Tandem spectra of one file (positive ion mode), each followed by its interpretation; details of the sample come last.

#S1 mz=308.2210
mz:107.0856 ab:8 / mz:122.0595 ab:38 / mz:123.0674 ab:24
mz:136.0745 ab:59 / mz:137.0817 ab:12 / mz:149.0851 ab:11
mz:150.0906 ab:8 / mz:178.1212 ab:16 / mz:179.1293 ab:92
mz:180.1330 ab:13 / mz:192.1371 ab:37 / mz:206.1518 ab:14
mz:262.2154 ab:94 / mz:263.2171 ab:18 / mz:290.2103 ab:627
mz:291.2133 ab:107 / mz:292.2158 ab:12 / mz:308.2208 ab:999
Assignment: Likely formula C18H29NO3 ([M+H]+, ion C18H30NO3+). (p = 1.00). Eluted at 254 s.
Possible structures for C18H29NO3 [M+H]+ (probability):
7% 1-hydroxy-12-(5-hydroxy-6-methylpyridin-2-yl)dodecan-6-one, Cc1nc(CCCCCCC(=O)CCCCCO)ccc1O
6% CCCCCc1nc(CCCCCCCC(=O)O)ccc1O (in silico)
87% not listed
Assigned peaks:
122.0595 C7H8NO+
136.0745 C8H10NO+
192.1371 C12H18NO+
262.2154 C17H28NO+
290.2103 C18H28NO2+
308.2208 precursor

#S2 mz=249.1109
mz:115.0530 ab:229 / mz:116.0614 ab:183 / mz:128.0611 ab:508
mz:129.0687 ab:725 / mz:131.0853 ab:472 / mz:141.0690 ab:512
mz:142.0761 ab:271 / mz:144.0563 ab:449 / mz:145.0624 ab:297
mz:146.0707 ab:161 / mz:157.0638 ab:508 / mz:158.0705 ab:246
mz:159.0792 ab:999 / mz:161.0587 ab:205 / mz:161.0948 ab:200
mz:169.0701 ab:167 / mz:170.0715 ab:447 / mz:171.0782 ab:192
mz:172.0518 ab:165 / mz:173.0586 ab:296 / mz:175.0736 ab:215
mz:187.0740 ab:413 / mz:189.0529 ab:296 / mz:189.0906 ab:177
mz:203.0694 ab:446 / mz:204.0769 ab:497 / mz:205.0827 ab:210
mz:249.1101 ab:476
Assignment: The ion is C14H17O4+. (p = 1.00). Eluted at 197 s.
Assigned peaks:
115.0530 C9H7+
129.0687 C10H9+
131.0853 C10H11+
141.0690 C11H9+
145.0624 C10H9O+
157.0638 C11H9O+
159.0792 C11H11O+
161.0587 C10H9O2+
161.0948 C11H13O+
171.0782 C12H11O+
173.0586 C11H9O2+
175.0736 C11H11O2+
187.0740 C12H11O2+
189.0529 C11H9O3+
189.0906 C12H13O2+
203.0694 C12H11O3+
249.1101 precursor

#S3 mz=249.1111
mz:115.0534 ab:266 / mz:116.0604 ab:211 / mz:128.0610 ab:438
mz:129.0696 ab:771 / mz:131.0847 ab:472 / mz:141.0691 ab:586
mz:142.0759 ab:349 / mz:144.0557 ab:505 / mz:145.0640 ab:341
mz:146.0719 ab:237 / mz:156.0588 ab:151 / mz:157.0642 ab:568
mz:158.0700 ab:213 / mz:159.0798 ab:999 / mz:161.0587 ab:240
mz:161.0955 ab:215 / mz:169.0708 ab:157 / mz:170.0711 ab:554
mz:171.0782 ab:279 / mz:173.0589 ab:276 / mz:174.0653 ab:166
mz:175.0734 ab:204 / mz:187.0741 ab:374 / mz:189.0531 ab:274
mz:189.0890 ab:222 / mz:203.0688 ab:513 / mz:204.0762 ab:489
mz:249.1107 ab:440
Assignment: The ion is C14H17O4+. (p = 1.00). Eluted at 188 s.
Assigned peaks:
115.0534 C9H7+
129.0696 C10H9+
131.0847 C10H11+
141.0691 C11H9+
145.0640 C10H9O+
157.0642 C11H9O+
159.0798 C11H11O+
161.0587 C10H9O2+
161.0955 C11H13O+
171.0782 C12H11O+
173.0589 C11H9O2+
175.0734 C11H11O2+
187.0741 C12H11O2+
189.0531 C11H9O3+
189.0890 C12H13O2+
203.0688 C12H11O3+
249.1107 precursor

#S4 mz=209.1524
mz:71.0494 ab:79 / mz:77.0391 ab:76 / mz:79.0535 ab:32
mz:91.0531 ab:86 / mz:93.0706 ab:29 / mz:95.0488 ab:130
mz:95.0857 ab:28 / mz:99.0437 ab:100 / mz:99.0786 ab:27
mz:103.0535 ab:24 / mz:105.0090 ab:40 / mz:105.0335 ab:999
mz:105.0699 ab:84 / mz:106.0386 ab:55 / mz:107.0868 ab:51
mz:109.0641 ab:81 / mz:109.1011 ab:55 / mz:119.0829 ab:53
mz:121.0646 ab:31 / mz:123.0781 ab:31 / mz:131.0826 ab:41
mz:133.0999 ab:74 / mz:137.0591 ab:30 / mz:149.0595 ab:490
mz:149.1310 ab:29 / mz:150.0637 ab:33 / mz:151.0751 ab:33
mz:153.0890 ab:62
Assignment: The ion is C13H21O2+. (p = 0.99). Eluted at 238 s.
Assigned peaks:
71.0494 C4H7O+
77.0391 C6H5+
91.0531 C7H7+
95.0488 C6H7O+
99.0437 C5H7O2+
105.0335 C7H5O+
105.0699 C8H9+
107.0868 C8H11+
109.0641 C7H9O+
109.1011 C8H13+
133.0999 C10H13+
153.0890 C9H13O2+

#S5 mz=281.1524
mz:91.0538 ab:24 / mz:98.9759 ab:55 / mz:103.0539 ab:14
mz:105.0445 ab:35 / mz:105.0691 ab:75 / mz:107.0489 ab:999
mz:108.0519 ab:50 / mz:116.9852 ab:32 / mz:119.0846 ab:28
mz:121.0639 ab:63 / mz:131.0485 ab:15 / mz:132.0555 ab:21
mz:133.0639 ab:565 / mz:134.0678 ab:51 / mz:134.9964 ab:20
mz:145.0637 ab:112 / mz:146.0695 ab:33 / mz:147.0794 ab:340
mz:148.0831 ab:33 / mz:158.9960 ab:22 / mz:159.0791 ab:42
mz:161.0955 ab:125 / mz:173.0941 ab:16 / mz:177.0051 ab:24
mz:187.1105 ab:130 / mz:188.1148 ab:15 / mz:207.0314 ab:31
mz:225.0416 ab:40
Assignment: The ion is C19H21O2+. (p = 0.98). Eluted at 217 s.
Assigned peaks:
105.0691 C8H9+
107.0489 C7H7O+
121.0639 C8H9O+
133.0639 C9H9O+
145.0637 C10H9O+
147.0794 C10H11O+
159.0791 C11H11O+
161.0955 C11H13O+
187.1105 C13H15O+

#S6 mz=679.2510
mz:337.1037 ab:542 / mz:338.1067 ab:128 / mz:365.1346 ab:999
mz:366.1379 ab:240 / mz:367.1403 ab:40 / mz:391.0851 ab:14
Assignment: Not annotated. Eluted at 122 s.

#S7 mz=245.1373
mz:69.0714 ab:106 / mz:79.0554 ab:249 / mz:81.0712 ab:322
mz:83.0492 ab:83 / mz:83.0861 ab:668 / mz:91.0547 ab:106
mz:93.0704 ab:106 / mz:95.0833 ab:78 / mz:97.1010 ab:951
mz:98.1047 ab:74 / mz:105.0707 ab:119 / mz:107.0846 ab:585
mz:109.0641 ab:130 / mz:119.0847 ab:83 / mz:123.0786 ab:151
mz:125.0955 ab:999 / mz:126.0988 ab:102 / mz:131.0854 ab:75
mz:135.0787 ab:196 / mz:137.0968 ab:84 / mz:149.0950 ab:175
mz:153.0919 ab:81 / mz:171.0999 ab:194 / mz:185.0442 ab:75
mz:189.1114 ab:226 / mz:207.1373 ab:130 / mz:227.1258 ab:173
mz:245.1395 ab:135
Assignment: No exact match. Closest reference: Azelaic acid, O=C(O)CCCCCCCC(=O)O ([M+H]+ 189.1121), shifted by +56.0262 (+C3H4O). That gives C12H20O5 ([M+H]+). The formula is firmer than the structure. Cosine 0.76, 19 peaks. Eluted at 207 s.
Assigned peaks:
69.0714 C5H9+
79.0554 C6H7+
81.0712 C6H9+
83.0492 C5H7O+
83.0861 C6H11+
91.0547 C7H7+
93.0704 C7H9+
97.1010 C7H13+
107.0846 C8H11+
123.0786 C8H11O+
125.0955 C8H13O+
135.0787 C9H11O+
137.0968 C9H13O+
149.0950 C10H13O+
153.0919 C9H13O2+
171.0999 C9H15O3+
189.1114 C9H17O4+
227.1258 C12H19O4+
245.1395 precursor

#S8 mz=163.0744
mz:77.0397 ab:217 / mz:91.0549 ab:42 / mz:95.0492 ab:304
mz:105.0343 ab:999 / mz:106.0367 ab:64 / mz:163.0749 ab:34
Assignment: The ion is C10H11O2+. (p = 0.99). Eluted at 268 s.
Possible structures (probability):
30% Benzoylacetone, CC(=O)CC(=O)c1ccccc1 as [M+H]+
5% 2-hydroxypropyl benzoate, CC(O)COC(=O)c1ccccc1 as [M+H-H2O]+
4% Allyl benzoate, C=CCOC(=O)c1ccccc1 as [M+H]+
61% not listed
Assigned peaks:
77.0397 C6H5+
91.0549 C7H7+
95.0492 C6H7O+
105.0343 C7H5O+
163.0749 precursor

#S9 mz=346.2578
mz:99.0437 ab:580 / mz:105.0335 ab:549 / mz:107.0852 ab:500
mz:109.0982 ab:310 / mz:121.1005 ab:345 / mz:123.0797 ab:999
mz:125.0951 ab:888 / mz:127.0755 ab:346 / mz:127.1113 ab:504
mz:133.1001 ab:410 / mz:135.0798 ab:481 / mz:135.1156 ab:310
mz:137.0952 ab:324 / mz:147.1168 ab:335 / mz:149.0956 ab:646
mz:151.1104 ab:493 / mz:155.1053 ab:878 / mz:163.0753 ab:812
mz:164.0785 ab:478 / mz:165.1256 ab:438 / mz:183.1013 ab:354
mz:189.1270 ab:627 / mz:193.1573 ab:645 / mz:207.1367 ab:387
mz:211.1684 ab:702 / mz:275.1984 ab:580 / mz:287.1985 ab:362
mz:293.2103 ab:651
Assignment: Likely formula C18H32O5 ([M+NH4]+, ion C18H36NO5+). (p = 0.91). Eluted at 261 s.
Assigned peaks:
99.0437 C5H7O2+
105.0335 C7H5O+
107.0852 C8H11+
121.1005 C9H13+
123.0797 C8H11O+
125.0951 C8H13O+
127.0755 C7H11O2+
127.1113 C8H15O+
133.1001 C10H13+
135.0798 C9H11O+
135.1156 C10H15+
137.0952 C9H13O+
147.1168 C11H15+
149.0956 C10H13O+
151.1104 C10H15O+
155.1053 C9H15O2+
163.0753 C10H11O2+
165.1256 C11H17O+
183.1013 C10H15O3+
189.1270 C13H17O+
211.1684 C13H23O2+
275.1984 C18H27O2+
293.2103 C18H29O3+

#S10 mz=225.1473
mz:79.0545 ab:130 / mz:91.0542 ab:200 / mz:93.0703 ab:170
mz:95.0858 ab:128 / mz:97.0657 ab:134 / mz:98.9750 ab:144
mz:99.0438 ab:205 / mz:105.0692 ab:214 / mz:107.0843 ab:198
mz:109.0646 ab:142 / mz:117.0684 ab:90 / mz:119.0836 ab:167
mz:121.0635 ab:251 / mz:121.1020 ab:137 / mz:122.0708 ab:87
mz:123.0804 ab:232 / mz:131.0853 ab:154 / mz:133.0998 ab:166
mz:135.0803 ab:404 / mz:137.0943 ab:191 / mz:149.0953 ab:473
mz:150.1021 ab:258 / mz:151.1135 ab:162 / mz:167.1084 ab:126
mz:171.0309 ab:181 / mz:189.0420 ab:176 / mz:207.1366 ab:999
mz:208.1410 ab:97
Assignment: The ion is C13H21O3+. (p = 1.00). Eluted at 213 s.
Assigned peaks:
79.0545 C6H7+
91.0542 C7H7+
93.0703 C7H9+
95.0858 C7H11+
97.0657 C6H9O+
99.0438 C5H7O2+
105.0692 C8H9+
107.0843 C8H11+
109.0646 C7H9O+
117.0684 C9H9+
119.0836 C9H11+
121.0635 C8H9O+
121.1020 C9H13+
123.0804 C8H11O+
131.0853 C10H11+
133.0998 C10H13+
135.0803 C9H11O+
137.0943 C9H13O+
149.0953 C10H13O+
207.1366 C13H19O2+

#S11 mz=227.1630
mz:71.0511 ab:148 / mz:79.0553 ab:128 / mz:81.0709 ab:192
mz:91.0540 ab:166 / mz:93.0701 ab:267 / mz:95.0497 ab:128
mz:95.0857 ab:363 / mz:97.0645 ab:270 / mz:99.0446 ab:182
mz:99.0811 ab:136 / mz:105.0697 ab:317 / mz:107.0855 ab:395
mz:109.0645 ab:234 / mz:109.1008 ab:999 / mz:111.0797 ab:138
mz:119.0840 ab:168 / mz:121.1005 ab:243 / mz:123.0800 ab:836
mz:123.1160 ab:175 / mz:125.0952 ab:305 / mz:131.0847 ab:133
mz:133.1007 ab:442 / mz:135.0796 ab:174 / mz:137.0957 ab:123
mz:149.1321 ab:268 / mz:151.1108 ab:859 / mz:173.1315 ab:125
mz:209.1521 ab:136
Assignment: Likely formula C13H22O3 ([M+H]+, ion C13H23O3+). (p = 0.88). Eluted at 204 s.
Possible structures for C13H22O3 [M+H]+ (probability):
19% 6,6-dimethyl-2,5,10-undecanetrione, CC(=O)CCCC(C)(C)C(=O)CCC(C)=O
81% not listed
Assigned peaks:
79.0553 C6H7+
81.0709 C6H9+
91.0540 C7H7+
93.0701 C7H9+
95.0497 C6H7O+
95.0857 C7H11+
97.0645 C6H9O+
99.0446 C5H7O2+
99.0811 C6H11O+
105.0697 C8H9+
107.0855 C8H11+
109.0645 C7H9O+
109.1008 C8H13+
111.0797 C7H11O+
119.0840 C9H11+
121.1005 C9H13+
123.0800 C8H11O+
123.1160 C9H15+
125.0952 C8H13O+
131.0847 C10H11+
133.1007 C10H13+
137.0957 C9H13O+
149.1321 C11H17+
151.1108 C10H15O+
173.1315 C13H17+
209.1521 C13H21O2+

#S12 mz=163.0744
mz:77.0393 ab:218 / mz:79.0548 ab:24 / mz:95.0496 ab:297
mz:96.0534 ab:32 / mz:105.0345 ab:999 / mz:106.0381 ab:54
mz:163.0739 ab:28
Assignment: The ion is C10H11O2+. (p = 1.00). Eluted at 267 s.
Possible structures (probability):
20% Allyl benzoate, C=CCOC(=O)c1ccccc1 as [M+H]+
11% Benzoylacetone, CC(=O)CC(=O)c1ccccc1 as [M+H]+
6% 3-hydroxypropyl benzoate, O=C(OCCCO)c1ccccc1 as [M+H-H2O]+
63% not listed
Assigned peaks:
77.0393 C6H5+
95.0496 C6H7O+
105.0345 C7H5O+
163.0739 precursor

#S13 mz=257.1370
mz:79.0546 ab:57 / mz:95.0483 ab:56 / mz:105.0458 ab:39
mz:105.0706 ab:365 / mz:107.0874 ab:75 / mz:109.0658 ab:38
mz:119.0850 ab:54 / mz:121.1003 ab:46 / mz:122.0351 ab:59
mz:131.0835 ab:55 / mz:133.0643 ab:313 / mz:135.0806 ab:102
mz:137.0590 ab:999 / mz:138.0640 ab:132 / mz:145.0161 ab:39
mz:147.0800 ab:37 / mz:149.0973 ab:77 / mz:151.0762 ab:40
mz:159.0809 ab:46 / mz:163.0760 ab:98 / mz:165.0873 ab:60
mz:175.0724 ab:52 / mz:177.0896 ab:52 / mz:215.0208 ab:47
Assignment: Likely formula C13H20O5 ([M+H]+, ion C13H21O5+). (p = 0.96). Eluted at 156 s.
Possible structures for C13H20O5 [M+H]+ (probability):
50% 2-[4-(3-Hydroxypropyl)-2-methoxyphenoxy]-1,3-propanediol, COc1cc(CCCO)ccc1OC(CO)CO
50% not listed
Assigned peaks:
79.0546 C6H7+
95.0483 C6H7O+
105.0706 C8H9+
119.0850 C9H11+
121.1003 C9H13+
131.0835 C10H11+
133.0643 C9H9O+
135.0806 C9H11O+
137.0590 C8H9O2+
151.0762 C9H11O2+
159.0809 C11H11O+
163.0760 C10H11O2+
177.0896 C11H13O2+

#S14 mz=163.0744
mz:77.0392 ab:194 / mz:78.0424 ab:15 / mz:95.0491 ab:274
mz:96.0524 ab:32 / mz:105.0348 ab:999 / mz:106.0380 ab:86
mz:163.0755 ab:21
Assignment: The ion is C10H11O2+. (p = 1.00). Eluted at 272 s.
Possible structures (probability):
20% Allyl benzoate, C=CCOC(=O)c1ccccc1 as [M+H]+
11% Benzoylacetone, CC(=O)CC(=O)c1ccccc1 as [M+H]+
6% 3-hydroxypropyl benzoate, O=C(OCCCO)c1ccccc1 as [M+H-H2O]+
63% not listed
Assigned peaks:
77.0392 C6H5+
95.0491 C6H7O+
105.0348 C7H5O+
163.0755 precursor

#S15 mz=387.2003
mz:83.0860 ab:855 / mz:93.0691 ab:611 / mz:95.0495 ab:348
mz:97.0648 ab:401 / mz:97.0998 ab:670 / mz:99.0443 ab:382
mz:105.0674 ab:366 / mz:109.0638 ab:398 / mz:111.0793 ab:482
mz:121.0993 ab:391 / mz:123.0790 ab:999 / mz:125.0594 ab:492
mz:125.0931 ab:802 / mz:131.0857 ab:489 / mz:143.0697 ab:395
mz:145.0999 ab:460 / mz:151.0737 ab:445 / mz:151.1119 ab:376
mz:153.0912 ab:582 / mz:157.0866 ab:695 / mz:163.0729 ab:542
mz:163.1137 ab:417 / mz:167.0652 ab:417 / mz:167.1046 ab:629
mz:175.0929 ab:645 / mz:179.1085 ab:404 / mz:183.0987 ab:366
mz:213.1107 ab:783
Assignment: The ion is C19H31O8+. This ion alone may not settle the call. (p = 0.94). Eluted at 262 s.
Assigned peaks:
83.0860 C6H11+
93.0691 C7H9+
95.0495 C6H7O+
97.0648 C6H9O+
97.0998 C7H13+
99.0443 C5H7O2+
109.0638 C7H9O+
111.0793 C7H11O+
121.0993 C9H13+
123.0790 C8H11O+
125.0594 C7H9O2+
131.0857 C10H11+
143.0697 C7H11O3+
145.0999 C11H13+
151.0737 C9H11O2+
151.1119 C10H15O+
153.0912 C9H13O2+
157.0866 C8H13O3+
163.0729 C10H11O2+
167.1046 C10H15O2+
183.0987 C10H15O3+
213.1107 C11H17O4+

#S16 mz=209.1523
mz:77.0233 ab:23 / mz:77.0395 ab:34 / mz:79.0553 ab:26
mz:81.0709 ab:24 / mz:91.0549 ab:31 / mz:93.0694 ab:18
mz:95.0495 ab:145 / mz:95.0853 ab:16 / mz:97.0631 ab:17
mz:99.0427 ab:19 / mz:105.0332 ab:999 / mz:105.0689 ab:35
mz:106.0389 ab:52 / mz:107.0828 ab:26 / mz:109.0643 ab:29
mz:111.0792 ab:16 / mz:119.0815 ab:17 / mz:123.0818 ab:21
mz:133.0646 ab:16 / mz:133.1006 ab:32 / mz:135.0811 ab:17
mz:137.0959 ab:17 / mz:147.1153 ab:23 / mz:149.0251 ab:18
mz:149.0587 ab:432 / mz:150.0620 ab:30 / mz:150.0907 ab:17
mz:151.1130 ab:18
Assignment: The ion is C13H21O2+. May be an in-source fragment. (p = 1.00). Eluted at 233 s.
Assigned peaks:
95.0495 C6H7O+
105.0332 C7H5O+

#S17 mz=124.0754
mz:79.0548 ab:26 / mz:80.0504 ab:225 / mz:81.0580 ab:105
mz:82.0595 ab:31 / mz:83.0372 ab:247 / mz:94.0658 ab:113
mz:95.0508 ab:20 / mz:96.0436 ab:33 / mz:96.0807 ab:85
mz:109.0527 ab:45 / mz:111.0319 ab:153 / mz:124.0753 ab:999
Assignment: Likely formula C7H9NO ([M+H]+, ion C7H10NO+). (p = 0.97). Eluted at 21 s.
Assigned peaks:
79.0548 C6H7+
80.0504 C5H6N+
94.0658 C6H8N+
96.0436 C5H6NO+
96.0807 C6H10N+
124.0753 precursor

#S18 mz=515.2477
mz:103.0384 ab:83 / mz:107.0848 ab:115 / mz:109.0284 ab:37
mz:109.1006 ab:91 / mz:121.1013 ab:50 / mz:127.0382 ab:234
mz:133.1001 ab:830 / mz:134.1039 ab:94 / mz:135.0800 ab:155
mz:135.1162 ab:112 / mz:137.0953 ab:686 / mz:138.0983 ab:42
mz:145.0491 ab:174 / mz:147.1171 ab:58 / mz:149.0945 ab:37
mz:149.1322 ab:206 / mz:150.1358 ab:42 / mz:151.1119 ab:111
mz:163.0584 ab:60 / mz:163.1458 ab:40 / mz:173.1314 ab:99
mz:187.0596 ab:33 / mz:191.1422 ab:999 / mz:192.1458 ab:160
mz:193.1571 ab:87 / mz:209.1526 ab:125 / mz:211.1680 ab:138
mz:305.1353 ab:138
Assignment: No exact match. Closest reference: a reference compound, CC1=C(C=CC(C)OC2OC(CO)C(O)C(O)C2OC2OCC(O)(CO)C2O)C(C)(C)CC(=O)C1 ([M+H]+ 503.2487), shifted by +12.0000 (+C). Ion C25H39O11+, neutral C25H38O11. The scaffold is a hypothesis. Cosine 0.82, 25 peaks. Eluted at 233 s.
Assigned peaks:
107.0848 C8H11+
109.0284 C6H5O2+
109.1006 C8H13+
121.1013 C9H13+
133.1001 C10H13+
135.0800 C9H11O+
135.1162 C10H15+
137.0953 C9H13O+
145.0491 C6H9O4+
147.1171 C11H15+
149.0945 C10H13O+
149.1322 C11H17+
151.1119 C10H15O+
163.1458 C12H19+
173.1314 C13H17+
191.1422 C13H19O+
209.1526 C13H21O2+

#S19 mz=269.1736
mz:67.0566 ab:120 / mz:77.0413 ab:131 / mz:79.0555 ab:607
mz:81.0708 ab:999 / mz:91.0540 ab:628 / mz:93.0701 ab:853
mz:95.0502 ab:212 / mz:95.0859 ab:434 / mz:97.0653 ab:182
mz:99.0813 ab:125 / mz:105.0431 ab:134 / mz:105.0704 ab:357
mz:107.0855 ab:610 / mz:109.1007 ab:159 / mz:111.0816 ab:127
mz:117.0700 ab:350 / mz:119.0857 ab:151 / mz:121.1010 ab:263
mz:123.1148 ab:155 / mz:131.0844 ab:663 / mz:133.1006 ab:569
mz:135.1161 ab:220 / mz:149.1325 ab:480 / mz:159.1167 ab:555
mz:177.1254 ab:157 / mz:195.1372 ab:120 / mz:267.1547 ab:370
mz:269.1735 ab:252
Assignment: Best ion formula, uncertain: C15H25O4+. (p = 0.80). Eluted at 270 s.
Assigned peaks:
79.0555 C6H7+
81.0708 C6H9+
91.0540 C7H7+
93.0701 C7H9+
95.0502 C6H7O+
95.0859 C7H11+
97.0653 C6H9O+
99.0813 C6H11O+
105.0704 C8H9+
107.0855 C8H11+
109.1007 C8H13+
111.0816 C7H11O+
117.0700 C9H9+
119.0857 C9H11+
121.1010 C9H13+
123.1148 C9H15+
131.0844 C10H11+
133.1006 C10H13+
135.1161 C10H15+
149.1325 C11H17+
159.1167 C12H15+
177.1254 C12H17O+
195.1372 C12H19O2+
269.1735 precursor

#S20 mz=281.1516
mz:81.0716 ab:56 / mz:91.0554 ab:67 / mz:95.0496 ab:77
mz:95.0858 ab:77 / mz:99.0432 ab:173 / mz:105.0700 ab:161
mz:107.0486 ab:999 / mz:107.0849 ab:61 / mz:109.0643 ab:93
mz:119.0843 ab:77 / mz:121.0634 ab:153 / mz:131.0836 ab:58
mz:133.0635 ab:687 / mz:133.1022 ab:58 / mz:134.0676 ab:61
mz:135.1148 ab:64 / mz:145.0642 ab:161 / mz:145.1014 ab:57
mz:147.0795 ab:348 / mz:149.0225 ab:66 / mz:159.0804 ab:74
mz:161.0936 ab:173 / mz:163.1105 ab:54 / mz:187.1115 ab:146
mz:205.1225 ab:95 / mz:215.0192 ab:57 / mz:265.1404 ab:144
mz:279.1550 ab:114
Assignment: The ion is C19H21O2+. (p = 0.98). Eluted at 238 s.
Assigned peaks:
91.0554 C7H7+
95.0496 C6H7O+
95.0858 C7H11+
99.0432 C5H7O2+
105.0700 C8H9+
107.0486 C7H7O+
107.0849 C8H11+
109.0643 C7H9O+
119.0843 C9H11+
121.0634 C8H9O+
131.0836 C10H11+
133.0635 C9H9O+
133.1022 C10H13+
135.1148 C10H15+
145.0642 C10H9O+
145.1014 C11H13+
147.0795 C10H11O+
159.0804 C11H11O+
161.0936 C11H13O+
163.1105 C11H15O+
187.1115 C13H15O+
205.1225 C13H17O2+

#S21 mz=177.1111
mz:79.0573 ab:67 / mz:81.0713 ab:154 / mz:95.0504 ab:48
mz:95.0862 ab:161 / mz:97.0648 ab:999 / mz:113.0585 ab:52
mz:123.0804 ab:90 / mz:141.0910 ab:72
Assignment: Likely formula C8H16O4 ([M+H]+, ion C8H17O4+). (p = 0.98). Eluted at 43 s.
Possible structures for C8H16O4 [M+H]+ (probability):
14% CC(O)C1(O)CCC(O)OC1C (in silico)
10% 2,4,6-trimethyloxane-3,4,5-triol, CC1OC(C)C(O)C(C)(O)C1O
76% not listed
Assigned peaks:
81.0713 C6H9+
95.0504 C6H7O+
95.0862 C7H11+
97.0648 C6H9O+
113.0585 C6H9O2+
123.0804 C8H11O+
141.0910 C8H13O2+

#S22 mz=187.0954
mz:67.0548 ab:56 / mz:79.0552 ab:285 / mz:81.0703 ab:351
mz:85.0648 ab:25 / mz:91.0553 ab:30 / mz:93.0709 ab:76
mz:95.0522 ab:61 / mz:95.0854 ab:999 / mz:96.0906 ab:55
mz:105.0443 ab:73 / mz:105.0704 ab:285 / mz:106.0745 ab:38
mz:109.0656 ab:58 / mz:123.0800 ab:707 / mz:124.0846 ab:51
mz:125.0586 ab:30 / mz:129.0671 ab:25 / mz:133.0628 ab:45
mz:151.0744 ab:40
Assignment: Likely formula C9H14O4 ([M+H]+, ion C9H15O4+). (p = 0.99). Eluted at 159 s.
Assigned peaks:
67.0548 C5H7+
79.0552 C6H7+
81.0703 C6H9+
93.0709 C7H9+
95.0854 C7H11+
105.0704 C8H9+
109.0656 C7H9O+
123.0800 C8H11O+
133.0628 C9H9O+

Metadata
Source: Homo sapiens
MS platform: maXis
Preparation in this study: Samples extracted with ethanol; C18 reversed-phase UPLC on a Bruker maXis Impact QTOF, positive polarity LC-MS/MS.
Clinical group: healthy late preterm infant
Method: C18 RP-UPLC maXis Impact positive mode
Material: oral cavity swab
